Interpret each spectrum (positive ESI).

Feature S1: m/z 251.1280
91.0543 ... 4 C7H7+ (loss of C7H12O4)
105.0699 ... 4
117.0699 ... 38 C9H9+ (loss of C5H10O4)
119.0862 ... 4
131.0857 ... 70 C10H11+ (loss of C4H8O4)
145.0649 ... 7 C10H9O+ (loss of C4H10O3)
145.1011 ... 6 C11H13+ (loss of C3H6O4)
149.0606 ... 3
159.0807 ... 62 C11H11O+ (loss of C3H8O3)
173.0964 ... 5 C12H13O+ (loss of C2H6O3)
175.0758 ... 4 C11H11O2+ (loss of C3H8O2)
177.0556 ... 3
177.0913 ... 18 C11H13O2+ (loss of C3H6O2)
187.0755 ... 20 C12H11O2+ (loss of C2H8O2)
187.1115 ... 4 C13H15O+ (loss of CH2O2 + H2O)
191.0700 ... 3
191.1068 ... 100 C12H15O2+ (loss of C2H4O2)
195.0653 ... 11 C10H11O4+ (loss of C4H8)
205.0860 ... 8 C12H13O3+ (loss of C2H6O)
205.1225 ... 4
219.1019 ... 34 C13H15O3+ (loss of CH4O)
233.1170 ... 9 C14H17O3+ (loss of H2O)
233.1514 ... 4
251.1276 ... 34 C14H19O4+ (precursor)
ID: The ion is C14H19O4+. (p = 1.00). tR 304 s.

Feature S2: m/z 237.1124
91.0543 ... 8 C7H7+ (loss of C6H10O4)
93.0700 ... 6 C7H9+ (loss of C6H8O4)
101.0599 ... 5 C5H9O2+ (loss of C8H8O2)
105.0702 ... 7 C8H9+ (loss of C5H8O4)
107.0861 ... 9 C8H11+ (loss of C5H6O4)
117.0701 ... 40 C9H9+ (loss of C4H8O4)
119.0857 ... 8 C9H11+ (loss of C4H6O4)
121.0651 ... 5 C8H9O+ (loss of C5H8O3)
121.1015 ... 6 C9H13+ (loss of C4H4O4)
131.0857 ... 39 C10H11+ (loss of C3H6O4)
133.1016 ... 6 C10H13+ (loss of C3H4O4)
135.0805 ... 7 C9H11O+ (loss of C4H6O3)
145.0648 ... 9 C10H9O+ (loss of C3H8O3)
145.1016 ... 6 C11H13+ (loss of C2H4O4)
149.0602 ... 6 C9H9O2+ (loss of C4H8O2)
149.0966 ... 14 C10H13O+ (loss of C3H4O3)
159.0808 ... 86 C11H11O+ (loss of C2H6O3)
159.1168 ... 4 C12H15+ (loss of CH2O4)
161.0964 ... 8 C11H13O+ (loss of C2H4O3)
163.0758 ... 12 C10H11O2+ (loss of C3H6O2)
163.1123 ... 6 C11H15O+ (loss of C2H2O3)
173.0964 ... 7 C12H13O+ (loss of CH2O2 + H2O)
173.1330 ... 5
175.0756 ... 6 C11H11O2+ (loss of C2H6O2)
177.0554 ... 5 C10H9O3+ (loss of C3H8O)
177.0914 ... 100 C11H13O2+ (loss of C2H4O2)
177.1273 ... 6
178.0424 ... 8
179.1067 ... 4 C11H15O2+ (loss of C2H2O2)
187.0757 ... 38 C12H11O2+ (loss of CH6O2)
191.0705 ... 7 C11H11O3+ (loss of C2H6O)
191.1071 ... 26 C12H15O2+ (loss of CH2O2)
205.0859 ... 26 C12H13O3+ (loss of CH4O)
219.1020 ... 32 C13H15O3+ (loss of H2O)
219.1386 ... 7
237.1112 ... 37 C13H17O4+ (precursor)
ID: The ion is C13H17O4+. (p = 1.00). tR 305 s.

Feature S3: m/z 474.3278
87.0442 ... 7 C4H7O2+
89.0599 ... 100 C4H9O2+
103.0756 ... 7 C5H11O2+
107.0705 ... 3
117.0912 ... 32 C6H13O2+
133.0861 ... 72 C6H13O3+
147.1017 ... 7 C7H15O3+
175.1338 ... 6 C9H19O3+
177.1125 ... 23 C8H17O4+
184.0738 ... 4
191.1275 ... 4
195.1236 ... 3
239.1493 ... 4
283.1750 ... 42 C12H27O7+ (loss of C9H21NO3)
341.2180 ... 9 C15H33O8+ (loss of C6H15NO2)
399.2596 ... 6 C18H39O9+ (loss of C3H9NO)
447.3489 ... 6
457.3011 ... 8 C21H45O10+ (loss of NH3)
ID: C21H48NO10+; most likely C21H44O10 as [M+NH4]+. No structure assigned. Likely class: Organooxygen compounds. (p = 0.99). tR 307 s.
Possible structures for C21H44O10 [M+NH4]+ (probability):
CC(CO)OCC(C)OCC(C)OCCOCCOCCOCCOCCOCCO (in silico), p=0.15
CC(O)COC(C)COC(C)COCCOCCOCCOCCOCCOCCO (in silico), p=0.04
none of these, p=0.81

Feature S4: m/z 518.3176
87.0442 ... 4
89.0598 ... 33 C4H9O2+
117.0548 ... 100 C5H9O3+
133.0861 ... 21 C6H13O3+
161.0812 ... 13 C7H13O4+
177.1125 ... 7 C8H17O4+
443.2481 ... 7 C19H39O11+ (loss of C3H9NO)
ID: C22H48NO12+; most likely C22H44O12 as [M+NH4]+. No structure assigned. Likely class: Carboxylic acids and derivatives. (p = 0.95). tR 308 s.
Possible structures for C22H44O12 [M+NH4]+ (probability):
COC(=O)CCOCCOCCOCCOCCOCCOCCOCCOCCOCCO, p=0.25
COCCOCCOCCOCCOCCOCCOCCOCCOCCOCC(=O)OC, p=0.07
CCOC(=O)COCCOCCOCCOCCOCCOCCOCCOCCOCCO (in silico), p=0.04
none of these, p=0.64

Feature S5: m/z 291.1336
122.0605 ... 2 C7H8NO+ (loss of C8H11NO3)
124.0757 ... 6 C7H10NO+ (loss of C8H9NO3)
136.0393 ... 2 C7H6NO2+ (loss of C8H13NO2)
137.0236 ... 2 C7H5O3+ (loss of C8H14N2O)
138.0915 ... 9 C8H12NO+ (loss of C7H7NO3)
140.0706 ... 7 C7H10NO2+ (loss of C8H9NO2)
152.0712 ... 2 C8H10NO2+ (loss of C7H9NO2)
154.0501 ... 11 C7H8NO3+ (loss of C8H11NO)
178.0505 ... 1 C9H8NO3+ (loss of C6H11NO)
188.1078 ... 1 C12H14NO+ (loss of C3H5NO3)
196.0604 ... 3 C9H10NO4+ (loss of C6H9N)
200.1075 ... 6 C13H14NO+ (loss of C2H5NO3)
215.1190 ... 2 C13H15N2O+ (loss of C2H4O3)
216.1028 ... 4 C13H14NO2+ (loss of C2H5NO2)
217.1354 ... 1
218.1178 ... 4 C13H16NO2+ (loss of C2H3NO2)
227.0839 ... 2
227.1194 ... 3
228.1025 ... 28 C14H14NO2+ (loss of CH5NO2)
229.0877 ... 1
229.1111 ... 2
231.1136 ... 2 C13H15N2O2+ (loss of C2H4O2)
242.1055 ... 4 C14H14N2O2+•
243.1130 ... 9 C14H15N2O2+ (loss of CH4O2)
244.0965 ... 1 C14H14NO3+ (loss of CH5NO)
244.1218 ... 4 C14H16N2O2+•
245.1293 ... 16 C14H17N2O2+ (loss of CH2O2)
246.1127 ... 15 C14H16NO3+ (loss of CH3NO)
255.1134 ... 6 C15H15N2O2+ (loss of 2 H2O)
256.0977 ... 4 C15H14NO3+ (loss of H2O + NH3)
260.1164 ... 2
261.1229 ... 4 C14H17N2O3+ (loss of CH2O)
263.1395 ... 2 C14H19N2O3+ (loss of CO)
273.1238 ... 20 C15H17N2O3+ (loss of H2O)
274.1076 ... 14 C15H16NO4+ (loss of NH3)
291.1342 ... 100 C15H19N2O4+ (precursor)
ID: C15H19N2O4+; most likely C15H18N2O4 as [M+H]+. No structure assigned. (p = 0.81). tR 308 s.

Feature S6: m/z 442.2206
86.0966 ... 18 C5H12N+
104.1071 ... 79 C5H14NO+
124.9999 ... 6 C2H6O4P+
125.0964 ... 3
184.0736 ... 100 C5H15NO4P+
424.2111 ... 9 C18H35NO8P+ (loss of H2O)
442.2215 ... 22 C18H37NO9P+ (precursor)
ID: C18H37NO9P+; most likely C18H36NO9P as [M+H]+. No structure assigned. (p = 0.91). tR 309 s.

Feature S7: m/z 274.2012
84.0447 ... 5 C4H6NO+ (loss of C10H22O3)
102.0551 ... 23 C4H8NO2+ (loss of C10H20O2)
116.0708 ... 45 C5H10NO2+ (loss of C9H18O2)
162.0762 ... 8 C6H12NO4+ (loss of C8H16)
193.1224 ... 2
214.1805 ... 77 C12H24NO2+ (loss of C2H4O2)
239.1275 ... 3
274.2010 ... 100 C14H28NO4+ (precursor)
ID: The ion is C14H28NO4+. (p = 1.00). tR 310 s.

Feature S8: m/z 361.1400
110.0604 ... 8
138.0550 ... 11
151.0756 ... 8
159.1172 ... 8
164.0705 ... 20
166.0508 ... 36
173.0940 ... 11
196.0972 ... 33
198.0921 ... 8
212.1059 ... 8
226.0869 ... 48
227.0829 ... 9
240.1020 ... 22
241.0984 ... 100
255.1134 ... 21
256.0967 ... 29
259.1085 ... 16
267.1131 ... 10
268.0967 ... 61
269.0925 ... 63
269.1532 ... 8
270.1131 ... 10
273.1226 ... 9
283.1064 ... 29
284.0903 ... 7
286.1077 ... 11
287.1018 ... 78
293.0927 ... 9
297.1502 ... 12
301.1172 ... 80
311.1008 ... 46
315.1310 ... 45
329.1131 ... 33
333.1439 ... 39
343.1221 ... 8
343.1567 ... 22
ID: Unassigned. tR 312 s.

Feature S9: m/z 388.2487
86.0966 ... 11 C5H12N+
89.0597 ... 15
109.0654 ... 2 C7H9O+
121.0643 ... 3 C8H9O+
133.0861 ... 4
135.0803 ... 2 C9H11O+
151.0759 ... 2 C9H11O2+
163.0760 ... 2 C10H11O2+
201.0933 ... 2
215.1400 ... 7
219.1374 ... 2 C14H19O2+ (loss of C9H15NO2)
243.1352 ... 4
265.0128 ... 2
293.1041 ... 2
307.1172 ... 2
307.1535 ... 2
328.8306 ... 2
335.1487 ... 4
347.1486 ... 3
353.1225 ... 3
353.1609 ... 2
388.2495 ... 100 C23H34NO4+ (precursor)
ID: The ion is C23H34NO4+. (p = 0.92). tR 313 s.
Possible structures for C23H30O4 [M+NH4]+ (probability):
Nestoron, C=C1CC2C3CCC4=CC(=O)CCC4C3CCC2(C)C1(OC(C)=O)C(C)=O, p=0.30
none of these, p=0.70

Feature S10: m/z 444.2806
87.0443 ... 27 C4H7O2+
89.0599 ... 12 C4H9O2+
99.0442 ... 7 C5H7O2+
117.0548 ... 100 C5H9O3+
133.0861 ... 7 C6H13O3+
145.0863 ... 8 C7H13O3+
161.0814 ... 10 C7H13O4+
177.1125 ... 4
ID: C19H42NO10+; most likely C19H38O10 as [M+NH4]+. No structure assigned. (p = 0.92). tR 313 s.
Possible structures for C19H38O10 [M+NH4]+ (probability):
CCOC(=O)CCOCCOCCOCCOCCOCCOCCOCCO, p=0.30
CCOCCOCCOCCOCCOCCOCCOCCOCC(=O)OC, p=0.22
none of these, p=0.48

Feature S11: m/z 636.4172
87.0443 ... 12 C4H7O2+
89.0598 ... 100 C4H9O2+
103.0754 ... 3
107.0704 ... 3
117.0547 ... 6 C5H9O3+
131.0701 ... 5 C6H11O3+
133.0861 ... 72 C6H13O3+
177.1124 ... 20 C8H17O4+
184.0739 ... 4
447.3454 ... 3
503.3062 ... 8 C22H47O12+ (loss of C6H15NO2)
ID: C28H62NO14+; most likely C28H58O14 as [M+NH4]+. No structure assigned. (p = 0.93). tR 316 s.
Possible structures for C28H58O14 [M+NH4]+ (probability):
CCOCCOCCOCCOCCOCCOCCOCCOCCOCCOCCOCCOCCOCCO, p=0.19
OCCOCCOCCOCCOCCOCCOCCCCOCCOCCOCCOCCOCCOCCO (in silico), p=0.13
none of these, p=0.68

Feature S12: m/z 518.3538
87.0443 ... 8 C4H7O2+
89.0599 ... 100 C4H9O2+
103.0755 ... 6 C5H11O2+
117.0912 ... 25 C6H13O2+
131.0707 ... 3
133.0861 ... 89 C6H13O3+
147.1019 ... 5 C7H15O3+
175.1332 ... 4 C9H19O3+
177.1124 ... 23 C8H17O4+
184.0737 ... 4
191.1280 ... 3
221.1384 ... 5 C10H21O5+
239.1496 ... 3
283.1756 ... 4
327.2015 ... 31 C14H31O8+ (loss of C9H21NO3)
385.2447 ... 7 C17H37O9+ (loss of C6H15NO2)
447.3466 ... 5
501.3279 ... 5 C23H49O11+ (loss of NH3)
ID: C23H52NO11+; most likely C23H48O11 as [M+NH4]+. No structure assigned. Likely class: Organooxygen compounds. (p = 0.96). tR 316 s.
Possible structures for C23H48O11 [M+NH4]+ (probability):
CC(CO)OCC(C)OCC(C)OCCOCCOCCOCCOCCOCCOCCO (in silico), p=0.16
none of these, p=0.84

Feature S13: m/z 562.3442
87.0442 ... 4 C4H7O2+
89.0599 ... 36 C4H9O2+
117.0548 ... 100 C5H9O3+
133.0861 ... 25 C6H13O3+
161.0813 ... 12 C7H13O4+
177.1124 ... 7 C8H17O4+
184.0734 ... 3
487.2767 ... 4 C21H43O12+ (loss of C3H9NO)
ID: C24H52NO13+; most likely C24H48O13 as [M+NH4]+. No structure assigned. (p = 0.98). tR 317 s.
Possible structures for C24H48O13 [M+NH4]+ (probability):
COCCOCCOCCOCCOCCOCCOCCOCCOCCOCCOCC(=O)OC, p=0.31
COC(=O)CCOCCOCCOCCOCCOCCOCCOCCOCCOCCOCCO, p=0.24
COCCOCCOCCOCCOCCOCCOCCOCCOCCOCCOCCC(=O)O, p=0.03
none of these, p=0.42

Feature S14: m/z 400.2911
75.0444 ... 4 C3H7O2+
87.0442 ... 3
89.0599 ... 98 C4H9O2+
101.0601 ... 9 C5H9O2+
103.0756 ... 45 C5H11O2+
109.0650 ... 6 C7H9O+
115.0754 ... 5 C6H11O2+
117.0912 ... 100 C6H13O2+
131.0706 ... 4 C6H11O3+
133.0860 ... 58 C6H13O3+
147.1017 ... 35 C7H15O3+
149.0968 ... 3
151.0963 ... 32 C6H15O4+
161.1174 ... 11 C8H17O3+
175.1329 ... 34 C9H19O3+
191.1279 ... 21 C9H19O4+
205.1439 ... 5 C10H21O4+ (loss of C8H21NO4)
209.1388 ... 22 C9H21O5+ (loss of C9H21NO3)
233.1753 ... 5
249.1708 ... 5
267.1804 ... 12 C12H27O6+ (loss of C6H15NO2)
319.1542 ... 9
323.1141 ... 3
325.2242 ... 3
337.1276 ... 6
347.1501 ... 6
359.1436 ... 4
365.1214 ... 3
365.1606 ... 13
383.1299 ... 4
383.1728 ... 4
383.2640 ... 34 C18H39O8+ (loss of NH3)
389.3393 ... 3
ID: C18H42NO8+; most likely C18H38O8 as [M+NH4]+. No structure assigned. (p = 0.96). tR 318 s.
Possible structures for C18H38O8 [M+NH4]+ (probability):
CC(CO)OCC(C)OCC(C)OCC(C)OCCOCCOCCO (in silico), p=0.06
OCCCOCCCOCCCOCCCOCCOCCOCCO (in silico), p=0.04
none of these, p=0.90

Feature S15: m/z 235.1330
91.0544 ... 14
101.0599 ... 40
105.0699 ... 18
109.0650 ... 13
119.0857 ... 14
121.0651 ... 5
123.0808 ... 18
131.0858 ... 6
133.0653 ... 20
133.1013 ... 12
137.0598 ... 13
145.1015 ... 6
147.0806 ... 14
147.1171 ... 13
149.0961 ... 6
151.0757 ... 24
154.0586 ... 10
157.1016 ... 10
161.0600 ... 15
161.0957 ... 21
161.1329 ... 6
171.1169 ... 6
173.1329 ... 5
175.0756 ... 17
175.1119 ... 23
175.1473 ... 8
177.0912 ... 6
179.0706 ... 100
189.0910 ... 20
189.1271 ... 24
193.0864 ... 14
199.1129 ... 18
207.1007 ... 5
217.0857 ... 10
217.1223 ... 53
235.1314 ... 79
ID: No confident match or formula. tR 319 s.

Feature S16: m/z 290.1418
79.0545 ... 8 C6H7+
81.0337 ... 17 C5H5O+
81.0701 ... 87 C6H9+
83.0493 ... 7 C5H7O+
86.9900 ... 6 C3H3OS+
88.0394 ... 14 C3H6NO2+
91.0543 ... 5 C7H7+ (loss of C6H17NO4S)
93.0700 ... 9 C7H9+ (loss of C6H15NO4S)
95.0492 ... 28 C6H7O+ (loss of C7H17NO3S)
95.0856 ... 4
105.0006 ... 9 C3H5O2S+ (loss of C10H19NO2)
105.0700 ... 5 C8H9+ (loss of C5H15NO4S)
107.0856 ... 7 C8H11+ (loss of C5H13NO4S)
109.0649 ... 6 C7H9O+ (loss of C6H15NO3S)
109.1013 ... 15 C8H13+ (loss of C5H11NO4S)
122.0271 ... 5 C3H8NO2S+ (loss of C10H16O2)
123.1169 ... 100 C9H15+ (loss of C4H9NO4S)
133.1013 ... 21 C10H13+ (loss of C3H11NO4S)
151.1119 ... 81 C10H15O+ (loss of C3H9NO3S)
169.1225 ... 30 C10H17O2+ (loss of C3H7NO2S)
181.1046 ... 4
272.1315 ... 7 C13H22NO3S+ (loss of H2O)
273.1154 ... 14 C13H21O4S+ (loss of NH3)
290.1421 ... 3 C13H24NO4S+ (precursor)
ID: C13H24NO4S+; most likely C13H23NO4S as [M+H]+. No structure assigned. (p = 0.96). tR 320 s.

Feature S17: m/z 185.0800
79.0545 ... 6 C6H7+ (loss of C3H6O4)
81.0700 ... 5 C6H9+ (loss of C3H4O4)
83.0493 ... 4 C5H7O+ (loss of C4H6O3)
84.9599 ... 51
93.0699 ... 3
97.0649 ... 70 C6H9O+ (loss of C3H4O3)
102.9703 ... 15
107.0858 ... 6 C8H11+ (loss of CH2O4)
111.0442 ... 36 C6H7O2+ (loss of C3H6O2)
111.0807 ... 4
116.9719 ... 3
117.9799 ... 5
120.9810 ... 10
121.1011 ... 4
125.0599 ... 100 C7H9O2+ (loss of C2H4O2)
125.0961 ... 5
125.9863 ... 3
134.0123 ... 4
139.0754 ... 4
139.1119 ... 4
143.0704 ... 18 C7H11O3+ (loss of C2H2O)
143.9970 ... 14
153.0549 ... 33 C8H9O3+ (loss of CH4O)
157.0862 ... 7 C8H13O3+ (loss of CO)
162.0077 ... 14
167.0705 ... 3
167.1073 ... 3
ID: The ion is C9H13O4+. (p = 1.00). tR 321 s.

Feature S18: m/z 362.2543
76.0396 ... 88 C2H6NO2+
79.0546 ... 12 C6H7+
81.0701 ... 47 C6H9+
83.0857 ... 11 C6H11+
91.0544 ... 5 C7H7+
93.0700 ... 18 C7H9+
95.0857 ... 71 C7H11+
97.0649 ... 6 C6H9O+
97.1012 ... 6 C7H13+
105.0701 ... 7 C8H9+
107.0856 ... 20 C8H11+
109.1014 ... 60 C8H13+
119.0857 ... 11 C9H11+
121.1014 ... 26 C9H13+
123.1170 ... 22 C9H15+
125.0962 ... 8 C8H13O+
131.0854 ... 10 C10H11+
133.1013 ... 16 C10H13+
135.1171 ... 22 C10H15+
137.0963 ... 8 C9H13O+
139.1119 ... 7 C9H15O+
145.1018 ... 10 C11H13+
147.1170 ... 10 C11H15+
149.1329 ... 15 C11H17+
151.1122 ... 6 C10H15O+
159.1173 ... 13 C12H15+
161.1328 ... 6 C12H17+
163.1120 ... 6 C11H15O+ (loss of C7H21NO5)
173.1323 ... 8 C13H17+ (loss of C5H19NO6)
215.1799 ... 37 C16H23+ (loss of C2H13NO6)
233.1902 ... 41 C16H25O+ (loss of C2H11NO5)
251.2007 ... 100 C16H27O2+ (loss of C2H9NO4)
269.2106 ... 14 C16H29O3+ (loss of C2H7NO3)
280.2271 ... 35 C17H30NO2+ (loss of CH6O4)
308.2215 ... 46 C18H30NO3+ (loss of 3 H2O)
326.2328 ... 79 C18H32NO4+ (loss of 2 H2O)
ID: C18H36NO6+; most likely C18H35NO6 as [M+H]+. No structure assigned. (p = 0.99). tR 325 s.
Possible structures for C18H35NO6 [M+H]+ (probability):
O=C(O)CNC(=O)CCCCCCCC(O)C(O)CCCCCCO (in silico), p=0.16
none of these, p=0.84

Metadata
Species: Pseudo-nitzschia delicatissima
Acquired on: Q-Exactive
Extract: unfiltered
Material: culture dissolved organic matter
Study: Pseudonitzschia Metabolomes
Tags: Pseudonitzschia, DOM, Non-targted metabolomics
